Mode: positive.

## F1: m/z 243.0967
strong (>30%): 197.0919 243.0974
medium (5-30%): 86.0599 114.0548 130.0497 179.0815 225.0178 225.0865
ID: Likely formula C10H14N2O5 ([M+H]+, ion C10H15N2O5+). Class: Carboxylic acids and derivatives. (p = 0.85). RT = 174 s.
Annotated peaks: 86.0599 = C4H8NO+ | 114.0548 = C5H8NO2+ | 130.0497 = C5H8NO3+ | 179.0815 = C9H11N2O2+ (CH2O2 + H2O lost) | 197.0919 = C9H13N2O3+ (CH2O2 lost) | 225.0865 = C10H13N2O4+ (H2O lost) | 243.0974 = C10H15N2O5+ (precursor)

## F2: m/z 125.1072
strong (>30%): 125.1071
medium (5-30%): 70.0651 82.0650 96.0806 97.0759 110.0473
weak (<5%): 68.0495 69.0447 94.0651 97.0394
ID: Composition C7H13N2+; not identified further. Class: Azepanes. (p = 1.00). RT = 162 s.
Annotated peaks: 68.0495 = C4H6N+ (C3H7N lost) | 69.0447 = C3H5N2+ (C4H8 lost) | 70.0651 = C4H8N+ (C3H5N lost) | 82.0650 = C5H8N+ (C2H5N lost) | 94.0651 = C6H8N+ (CH5N lost) | 96.0806 = C6H10N+ (CH3N lost) | 97.0759 = C5H9N2+ (C2H4 lost) | 125.1071 = C7H13N2+ (precursor)

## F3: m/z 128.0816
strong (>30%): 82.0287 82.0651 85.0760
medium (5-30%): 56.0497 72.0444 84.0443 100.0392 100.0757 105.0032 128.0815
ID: Composition C5H10N3O+; not identified further. (p = 0.99). RT = 144 s.
Annotated peaks: 56.0497 = C3H6N+ (C2H4N2O lost) | 72.0444 = C3H6NO+ (C2H4N2 lost) | 82.0287 = C4H4NO+ (CH6N2 lost) | 84.0443 = C4H6NO+ (CH4N2 lost) | 85.0760 = C4H9N2+ (HNCO lost) | 128.0815 = C5H10N3O+ (precursor)

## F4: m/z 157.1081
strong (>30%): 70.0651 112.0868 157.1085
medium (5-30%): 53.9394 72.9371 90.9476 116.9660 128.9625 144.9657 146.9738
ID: Composition C6H13N4O+; not identified further. Class: Carboxylic acids and derivatives. (p = 0.94). RT = 184 s.
Candidates, with the chance of each: 0.30 Arginine, NC(N)=NCCCC(N)C(=O)O as [M+H-H2O]+ | 0.05 1-carbamimidoylpyrrolidine-2-carboxamide, N=C(N)N1CCCC1C(N)=O as [M+H]+ | 0.65 none of these
Annotated peaks: 70.0651 = C4H8N+ (C2H5N3O lost) | 112.0868 = C5H10N3+ (CH3NO lost) | 157.1085 = C6H13N4O+ (precursor)

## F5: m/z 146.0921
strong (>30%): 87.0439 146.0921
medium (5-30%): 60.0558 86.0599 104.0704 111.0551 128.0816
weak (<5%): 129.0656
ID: C5H11N3O2, seen as [M+H]+. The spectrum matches 4-guanidinobutanoic acid, NC(N)=NCCCC(=O)O (MSI level 2). Belongs to Organic acids and derivatives > Carboxylic acids and derivatives. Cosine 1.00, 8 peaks. RT = 160 s.
Annotated peaks: 86.0599 = C4H8NO+ (CH4N2O lost) | 87.0439 = C4H7O2+ (CH5N3 lost) | 104.0704 = C4H10NO2+ (CH2N2 lost) | 111.0551 = C5H7N2O+ (H2O + NH3 lost) | 128.0816 = C5H10N3O+ (H2O lost) | 129.0656 = C5H9N2O2+ (NH3 lost) | 146.0921 = C5H12N3O2+ (precursor)

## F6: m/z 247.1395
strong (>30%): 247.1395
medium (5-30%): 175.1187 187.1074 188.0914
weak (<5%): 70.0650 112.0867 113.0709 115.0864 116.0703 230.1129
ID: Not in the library, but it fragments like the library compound (CCC(=O)NC(CCCN=C(N)N)C(=O)O) offset by +15.9949 = +O. Formula C9H18N4O4, [M+H]+. Most simply an extra oxygen (hydroxylated or oxidized form), position undetermined. The formula is firmer than the structure. RT = 164 s.
Annotated peaks: 70.0650 = C4H8N+ | 112.0867 = C5H10N3+ | 113.0709 = C5H9N2O+ | 115.0864 = C5H11N2O+ | 116.0703 = C5H10NO2+ | 175.1187 = C6H15N4O2+ (C3H4O2 lost) | 187.1074 = C8H15N2O3+ (CH4N2O lost) | 188.0914 = C8H14NO4+ (CH5N3 lost) | 230.1129 = C9H16N3O4+ (NH3 lost) | 247.1395 = C9H19N4O4+ (precursor)

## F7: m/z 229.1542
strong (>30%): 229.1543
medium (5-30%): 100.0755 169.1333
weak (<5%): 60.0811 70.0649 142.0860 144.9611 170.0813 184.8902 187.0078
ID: Composition C11H21N2O3+; not identified further. (p = 0.90). RT = 186 s.
Candidates, with the chance of each: 0.09 Tmap, CC(C(=O)N1CCCC1C(=O)[O-])[N+](C)(C)C as [M]+ | 0.06 C[N+](C)(C)CC(=O)N1CCCC1CC(=O)O as [M]+ (in silico) | 0.85 none of these
Annotated peaks: 60.0811 = C3H10N+ | 70.0649 = C4H8N+ | 100.0755 = C5H10NO+ | 142.0860 = C7H12NO2+ (C4H9NO lost) | 169.1333 = C9H17N2O+ (C2H4O2 lost) | 170.0813 = C8H12NO3+ (C3H9N lost) | 229.1543 = C11H21N2O3+ (precursor)

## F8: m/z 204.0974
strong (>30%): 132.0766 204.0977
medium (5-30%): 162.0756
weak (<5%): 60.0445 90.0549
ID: Likely formula C7H13N3O4 ([M+H]+, ion C7H14N3O4+). Class: Carboxylic acids and derivatives. (p = 0.94). RT = 236 s.
Candidates for C7H13N3O4 [M+H]+, with the chance of each: 0.45 2-[2-[carbamimidoyl(methyl)amino]acetyl]oxypropanoic acid, CC(OC(=O)CN(C)C(=N)N)C(=O)O | 0.04 [2-[carbamimidoyl(methyl)amino]acetyl] 2-hydroxypropanoate, CC(O)C(=O)OC(=O)CN(C)C(=N)N | 0.51 none of these
Annotated peaks: 60.0445 = C2H6NO+ | 90.0549 = C3H8NO2+ | 132.0766 = C4H10N3O2+ (C3H4O2 lost) | 162.0756 = C6H12NO4+ (CH2N2 lost) | 204.0977 = C7H14N3O4+ (precursor)

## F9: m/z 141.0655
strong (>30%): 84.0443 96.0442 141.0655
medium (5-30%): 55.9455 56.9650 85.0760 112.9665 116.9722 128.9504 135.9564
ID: Composition C6H9N2O2+; not identified further. (p = 0.99). RT = 177 s.
Annotated peaks: 84.0443 = C4H6NO+ (C2H3NO lost) | 85.0760 = C4H9N2+ (C2O2 lost) | 96.0442 = C5H6NO+ (CH3NO lost) | 141.0655 = C6H9N2O2+ (precursor)

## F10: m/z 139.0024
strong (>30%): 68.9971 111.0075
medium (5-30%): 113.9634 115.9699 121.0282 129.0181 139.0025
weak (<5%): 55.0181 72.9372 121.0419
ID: Composition C6H3O4+; not identified further. This ion alone may not settle the call. (p = 0.98). RT = 172 s.
Annotated peaks: 55.0181 = C3H3O+ (C3O3 lost) | 68.9971 = C3HO2+ (C3H2O2 lost) | 111.0075 = C5H3O3+ (CO lost) | 139.0025 = C6H3O4+ (precursor)

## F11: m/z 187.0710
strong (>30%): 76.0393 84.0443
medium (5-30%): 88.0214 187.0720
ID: Composition C7H11N2O4+; not identified further. Class: Carboxylic acids and derivatives. (p = 1.00). RT = 185 s.
Candidates, with the chance of each: 0.28 NC(CCC(=O)O)C(=O)NCC(=O)O as [M+H-H2O]+ | 0.19 Pyroglutamylglycine, O=C(O)CNC(=O)C1CCC(O)=N1 as [M+H]+ | 0.53 none of these
Annotated peaks: 76.0393 = C2H6NO2+ | 84.0443 = C4H6NO+ | 187.0720 = C7H11N2O4+ (precursor)

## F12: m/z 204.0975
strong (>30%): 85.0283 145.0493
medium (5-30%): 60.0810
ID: Composition C7H14N3O4+; not identified further. This ion alone may not settle the call. (p = 0.93). RT = 164 s.
Annotated peaks: 60.0810 = C3H10N+ | 85.0283 = C4H5O2+ | 145.0493 = C6H9O4+ (CH5N3 lost)

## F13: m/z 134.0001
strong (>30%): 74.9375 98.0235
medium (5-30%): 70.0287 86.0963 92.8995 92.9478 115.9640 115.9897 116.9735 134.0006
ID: Likely formula C4H4ClNO2 ([M+H]+, ion C4H5ClNO2+). (p = 0.90). RT = 168 s.
Candidates for C4H4ClNO2 [M+H]+, with the chance of each: 0.36 N-Chlorosuccinimide, O=C1CCC(=O)N1Cl | 0.64 none of these
Annotated peaks: 70.0287 = C3H4NO+ (CHClO lost) | 98.0235 = C4H4NO2+ (HCl lost) | 115.9897 = C4H3ClNO+ (H2O lost) | 116.9735 = C4H2ClO2+ (NH3 lost) | 134.0006 = C4H5ClNO2+ (precursor)

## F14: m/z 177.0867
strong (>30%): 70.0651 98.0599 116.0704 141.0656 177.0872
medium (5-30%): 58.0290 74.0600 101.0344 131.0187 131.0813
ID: Composition C6H13N2O4+; not identified further. (p = 0.99). RT = 161 s.
Annotated peaks: 58.0290 = C2H4NO+ | 70.0651 = C4H8N+ | 74.0600 = C3H8NO+ | 98.0599 = C5H8NO+ (CH5NO3 lost) | 101.0344 = C3H5N2O2+ (C3H8O2 lost) | 116.0704 = C5H10NO2+ (CH3NO2 lost) | 131.0813 = C5H11N2O2+ (CH2O2 lost) | 141.0656 = C6H9N2O2+ (2 H2O lost) | 177.0872 = C6H13N2O4+ (precursor)

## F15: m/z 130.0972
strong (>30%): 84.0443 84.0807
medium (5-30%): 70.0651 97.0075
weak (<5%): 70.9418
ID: Composition C5H12N3O+; not identified further. (p = 0.98). RT = 172 s.
Candidates for C5H11N3O [M+H]+, with the chance of each: 0.24 4-guanidinobutanal, N=C(N)NCCCC=O | 0.04 2-hydroxypyrrolidine-1-carboximidamide, N=C(N)N1CCCC1O | 0.72 none of these
Annotated peaks: 70.0651 = C4H8N+ (CH4N2O lost) | 84.0443 = C4H6NO+ (CH6N2 lost)

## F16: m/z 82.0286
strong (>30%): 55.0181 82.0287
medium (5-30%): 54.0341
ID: Composition C4H4NO+; not identified further. (p = 1.00). RT = 156 s.
Annotated peaks: 54.0341 = C3H4N+ (CO lost) | 55.0181 = C3H3O+ (HCN lost) | 82.0287 = C4H4NO+ (precursor)

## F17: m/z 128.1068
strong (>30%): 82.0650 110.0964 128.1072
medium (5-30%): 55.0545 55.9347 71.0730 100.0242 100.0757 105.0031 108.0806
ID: Composition C7H14NO+; not identified further. (p = 0.99). RT = 173 s.
Candidates for C7H13NO [M+H]+, with the chance of each: 0.11 3-imino-5-methylhexan-2-one, CC(=O)C(=N)CC(C)C | 0.03 1-(pyrrolidin-1-yl)propan-2-one, CC(=O)CN1CCCC1 | 0.86 none of these
Annotated peaks: 55.0545 = C4H7+ (C3H7NO lost) | 82.0650 = C5H8N+ (C2H6O lost) | 100.0757 = C5H10NO+ (C2H4 lost) | 110.0964 = C7H12N+ (H2O lost) | 128.1072 = C7H14NO+ (precursor)

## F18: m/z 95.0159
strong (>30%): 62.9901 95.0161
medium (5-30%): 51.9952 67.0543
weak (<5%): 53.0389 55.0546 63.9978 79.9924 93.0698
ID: Composition C2H7O2S+; not identified further. Class: Sulfonyls. (p = 0.98). RT = 160 s.
Annotated peaks: 62.9901 = CH3OS+ (CH4O lost) | 95.0161 = C2H7O2S+ (precursor)

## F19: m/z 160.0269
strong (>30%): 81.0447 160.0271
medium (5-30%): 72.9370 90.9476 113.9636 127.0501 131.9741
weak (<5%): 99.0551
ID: Composition C6H7KN3+; not identified further. This ion alone may not settle the call. (p = 0.97). RT = 134 s.
Annotated peaks: 81.0447 = C4H5N2+ (C2H2KN lost) | 160.0271 = C6H7KN3+ (precursor)

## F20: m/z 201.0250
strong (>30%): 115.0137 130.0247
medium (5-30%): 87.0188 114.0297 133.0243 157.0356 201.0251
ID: Likely formula C5H4N4O5 ([M+H]+, ion C5H5N4O5+). (p = 0.87). RT = 128 s.
Annotated peaks: 87.0188 = C2H3N2O2+ | 114.0297 = C3H4N3O2+ (C2HNO3 lost) | 115.0137 = C3H3N2O3+ (C2H2N2O2 lost) | 130.0247 = C3H4N3O3+ (C2HNO2 lost) | 133.0243 = C3H5N2O4+ (C2N2O lost) | 157.0356 = C4H5N4O3+ (CO2 lost) | 201.0251 = C5H5N4O5+ (precursor)

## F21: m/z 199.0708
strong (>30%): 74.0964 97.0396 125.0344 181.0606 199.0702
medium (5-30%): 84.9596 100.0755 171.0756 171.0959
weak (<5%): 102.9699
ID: Likely formula C8H10N2O4 ([M+H]+, ion C8H11N2O4+). Class: Diazines. (p = 0.96). RT = 139 s.
Candidates for C8H10N2O4 [M+H]+, with the chance of each: 0.11 O=C(OCC(O)CO)c1cnccn1 (in silico) | 0.89 none of these
Annotated peaks: 97.0396 = C4H5N2O+ | 100.0755 = C5H10NO+ (C3HNO3 lost) | 125.0344 = C5H5N2O2+ (C3H6O2 lost) | 171.0756 = C7H11N2O3+ (CO lost) | 181.0606 = C8H9N2O3+ (H2O lost) | 199.0702 = C8H11N2O4+ (precursor)

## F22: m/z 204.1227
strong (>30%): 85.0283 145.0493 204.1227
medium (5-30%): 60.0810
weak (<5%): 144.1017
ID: Composition C9H18NO4+; not identified further. Class: Carboxylic acids and derivatives. (p = 1.00). RT = 159 s.
Annotated peaks: 60.0810 = C3H10N+ | 85.0283 = C4H5O2+ | 144.1017 = C7H14NO2+ (C2H4O2 lost) | 145.0493 = C6H9O4+ (C3H9N lost) | 204.1227 = C9H18NO4+ (precursor)

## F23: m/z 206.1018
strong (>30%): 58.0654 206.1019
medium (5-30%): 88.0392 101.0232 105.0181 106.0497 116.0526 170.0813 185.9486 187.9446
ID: Likely formula C8H15NO5 ([M+H]+, ion C8H16NO5+). (p = 0.70). RT = 139 s.
Candidates for C8H15NO5 [M+H]+, with the chance of each: 0.19 CC(CO)NC(CCC(=O)O)C(=O)O | 0.81 none of these
Annotated peaks: 58.0654 = C3H8N+ | 88.0392 = C3H6NO2+ | 101.0232 = C4H5O3+ | 105.0181 = C3H5O4+ | 106.0497 = C3H8NO3+ | 170.0813 = C8H12NO3+ (2 H2O lost) | 206.1019 = C8H16NO5+ (precursor)

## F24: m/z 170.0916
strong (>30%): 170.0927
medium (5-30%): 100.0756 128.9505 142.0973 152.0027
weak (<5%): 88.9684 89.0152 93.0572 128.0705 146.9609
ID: Composition C7H12N3O2+; not identified further. (p = 0.99). RT = 318 s.
Annotated peaks: 100.0756 = C5H10NO+ (C2H2N2O lost) | 128.0705 = C6H10NO2+ (CH2N2 lost) | 142.0973 = C6H12N3O+ (CO lost) | 170.0927 = C7H12N3O2+ (precursor)

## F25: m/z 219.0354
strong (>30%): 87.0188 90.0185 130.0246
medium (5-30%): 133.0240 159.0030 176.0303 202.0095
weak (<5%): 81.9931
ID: Likely formula C5H6N4O6 ([M+H]+, ion C5H7N4O6+). Class: Carboxylic acids and derivatives. (p = 0.84). RT = 227 s.
Candidates for C5H6N4O6 [M+H]+, with the chance of each: 0.14 NC(=O)NC(=O)NC(=O)NC(=O)C(=O)O (in silico) | 0.86 none of these
Annotated peaks: 81.9931 = C3NO2+ | 87.0188 = C2H3N2O2+ | 90.0185 = C2H4NO3+ | 130.0246 = C3H4N3O3+ (C2H3NO3 lost) | 133.0240 = C3H5N2O4+ (C2H2N2O2 lost) | 159.0030 = C4H3N2O5+ (CH4N2O lost) | 176.0303 = C4H6N3O5+ (HNCO lost) | 202.0095 = C5H4N3O6+ (NH3 lost)

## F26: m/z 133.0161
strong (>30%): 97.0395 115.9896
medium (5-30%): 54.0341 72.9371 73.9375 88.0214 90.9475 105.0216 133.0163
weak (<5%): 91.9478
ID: Likely formula C4H5ClN2O ([M+H]+, ion C4H6ClN2O+). (p = 0.97). RT = 171 s.
Annotated peaks: 54.0341 = C3H4N+ (CH2ClNO lost) | 97.0395 = C4H5N2O+ (HCl lost) | 105.0216 = C3H6ClN2+ (CO lost) | 115.9896 = C4H3ClNO+ (NH3 lost) | 133.0163 = C4H6ClN2O+ (precursor)

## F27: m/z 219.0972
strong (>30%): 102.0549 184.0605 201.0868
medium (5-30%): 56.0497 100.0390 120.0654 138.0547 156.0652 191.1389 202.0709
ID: Likely formula C8H14N2O5 ([M+H]+, ion C8H15N2O5+). Class: Carboxylic acids and derivatives. (p = 0.96). RT = 139 s.
Annotated peaks: 56.0497 = C3H6N+ | 100.0390 = C4H6NO2+ | 102.0549 = C4H8NO2+ | 120.0654 = C4H10NO3+ (C4H5NO2 lost) | 138.0547 = C7H8NO2+ (CH7NO3 lost) | 156.0652 = C7H10NO3+ (CH5NO2 lost) | 184.0605 = C8H10NO4+ (H2O + NH3 lost) | 201.0868 = C8H13N2O4+ (H2O lost) | 202.0709 = C8H12NO5+ (NH3 lost)

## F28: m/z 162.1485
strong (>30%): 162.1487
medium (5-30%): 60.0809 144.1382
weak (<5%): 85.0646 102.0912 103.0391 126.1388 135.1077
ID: Best ion formula, uncertain: C8H20NO2+. (p = 0.66). RT = 147 s.
Annotated peaks: 60.0809 = C3H10N+ | 85.0646 = C5H9O+ (C3H11NO lost) | 102.0912 = C5H12NO+ (C3H8O lost) | 144.1382 = C8H18NO+ (H2O lost) | 162.1487 = C8H20NO2+ (precursor)

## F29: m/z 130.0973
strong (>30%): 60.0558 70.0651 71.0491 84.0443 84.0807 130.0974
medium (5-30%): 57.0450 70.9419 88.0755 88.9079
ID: Composition C5H12N3O+; not identified further. (p = 0.98). RT = 132 s.
Candidates for C5H11N3O [M+H]+, with the chance of each: 0.24 4-guanidinobutanal, N=C(N)NCCCC=O | 0.04 2-hydroxypyrrolidine-1-carboximidamide, N=C(N)N1CCCC1O | 0.72 none of these
Annotated peaks: 57.0450 = C2H5N2+ (C3H7NO lost) | 70.0651 = C4H8N+ (CH4N2O lost) | 71.0491 = C4H7O+ (CH5N3 lost) | 84.0443 = C4H6NO+ (CH6N2 lost) | 88.0755 = C4H10NO+ (CH2N2 lost) | 130.0974 = C5H12N3O+ (precursor)

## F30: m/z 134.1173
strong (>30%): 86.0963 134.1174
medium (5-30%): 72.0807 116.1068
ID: Composition C6H16NO2+; not identified further. Class: Organonitrogen compounds. (p = 1.00). RT = 161 s.
Annotated peaks: 72.0807 = C4H10N+ (C2H6O2 lost) | 86.0963 = C5H12N+ (CH4O2 lost) | 116.1068 = C6H14NO+ (H2O lost) | 134.1174 = C6H16NO2+ (precursor)

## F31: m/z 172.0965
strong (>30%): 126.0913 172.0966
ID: Composition C8H14NO3+; not identified further. (p = 1.00). RT = 142 s.
Annotated peaks: 126.0913 = C7H12NO+ (CH2O2 lost) | 172.0966 = C8H14NO3+ (precursor)

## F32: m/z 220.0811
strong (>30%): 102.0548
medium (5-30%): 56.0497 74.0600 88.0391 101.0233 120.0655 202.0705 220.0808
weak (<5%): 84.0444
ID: [M+H]+ of O-succinyl-homoserine (C8H13NO6); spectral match. NC(CCOC(=O)CCC(=O)O)C(=O)O. Belongs to Organic acids and derivatives > Carboxylic acids and derivatives. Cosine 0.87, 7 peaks. RT = 162 s.
Annotated peaks: 56.0497 = C3H6N+ | 74.0600 = C3H8NO+ | 84.0444 = C4H6NO+ | 101.0233 = C4H5O3+ | 102.0548 = C4H8NO2+ | 120.0655 = C4H10NO3+ | 202.0705 = C8H12NO5+ (H2O lost) | 220.0808 = C8H14NO6+ (precursor)

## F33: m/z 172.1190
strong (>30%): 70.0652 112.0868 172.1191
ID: Likely formula C6H13N5O ([M+H]+, ion C6H14N5O+). (p = 0.87). RT = 276 s.
Annotated peaks: 70.0652 = C4H8N+ | 112.0868 = C5H10N3+ (CH4N2O lost) | 172.1191 = C6H14N5O+ (precursor)

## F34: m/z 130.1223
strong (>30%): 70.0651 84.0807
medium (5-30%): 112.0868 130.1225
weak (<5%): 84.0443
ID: Likely formula C7H15NO ([M+H]+, ion C7H16NO+). (p = 0.93). RT = 162 s.
Annotated peaks: 70.0651 = C4H8N+ (C3H8O lost) | 84.0807 = C5H10N+ (C2H6O lost) | 130.1225 = C7H16NO+ (precursor)

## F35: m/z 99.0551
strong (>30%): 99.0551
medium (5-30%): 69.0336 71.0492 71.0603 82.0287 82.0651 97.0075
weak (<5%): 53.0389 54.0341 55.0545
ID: Composition C4H7N2O+; not identified further. (p = 1.00). RT = 153 s.
Annotated peaks: 54.0341 = C3H4N+ (CH3NO lost) | 71.0603 = C3H7N2+ (CO lost) | 82.0287 = C4H4NO+ (NH3 lost) | 99.0551 = C4H7N2O+ (precursor)

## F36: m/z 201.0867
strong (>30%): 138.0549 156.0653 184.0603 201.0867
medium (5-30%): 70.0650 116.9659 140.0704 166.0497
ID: Composition C8H13N2O4+; not identified further. (p = 0.99). RT = 141 s.
Annotated peaks: 70.0650 = C4H8N+ | 138.0549 = C7H8NO2+ (CH5NO2 lost) | 140.0704 = C7H10NO2+ (CH3NO2 lost) | 156.0653 = C7H10NO3+ (CH3NO lost) | 166.0497 = C8H8NO3+ (H2O + NH3 lost) | 184.0603 = C8H10NO4+ (NH3 lost) | 201.0867 = C8H13N2O4+ (precursor)

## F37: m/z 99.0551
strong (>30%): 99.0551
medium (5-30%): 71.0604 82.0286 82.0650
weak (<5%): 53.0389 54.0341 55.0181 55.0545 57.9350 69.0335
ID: Composition C4H7N2O+; not identified further. (p = 1.00). RT = 173 s.
Annotated peaks: 54.0341 = C3H4N+ (CH3NO lost) | 55.0181 = C3H3O+ (CH4N2 lost) | 71.0604 = C3H7N2+ (CO lost) | 82.0286 = C4H4NO+ (NH3 lost) | 99.0551 = C4H7N2O+ (precursor)

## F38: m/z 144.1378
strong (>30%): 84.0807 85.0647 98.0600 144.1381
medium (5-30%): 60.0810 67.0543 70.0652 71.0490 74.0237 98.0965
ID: Composition C8H18NO+; not identified further. (p = 1.00). RT = 148 s.
Candidates for C8H18NO [M]+, with the chance of each: 0.10 trimethyl(5-oxopentyl)azanium, C[N+](C)(C)CCCCC=O | 0.06 N,N,N-trimethyl-N-(4-oxopentyl)ammonium, CC(=O)CCC[N+](C)(C)C | 0.03 CC(CC=O)C[N+](C)(C)C (in silico) | 0.81 none of these
Annotated peaks: 60.0810 = C3H10N+ (C5H8O lost) | 67.0543 = C5H7+ (C3H11NO lost) | 70.0652 = C4H8N+ (C4H10O lost) | 71.0490 = C4H7O+ (C4H11N lost) | 84.0807 = C5H10N+ (C3H8O lost) | 85.0647 = C5H9O+ (C3H9N lost) | 98.0965 = C6H12N+ (C2H6O lost) | 144.1381 = C8H18NO+ (precursor)

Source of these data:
Organism: Homo sapiens
Material: serum
Method: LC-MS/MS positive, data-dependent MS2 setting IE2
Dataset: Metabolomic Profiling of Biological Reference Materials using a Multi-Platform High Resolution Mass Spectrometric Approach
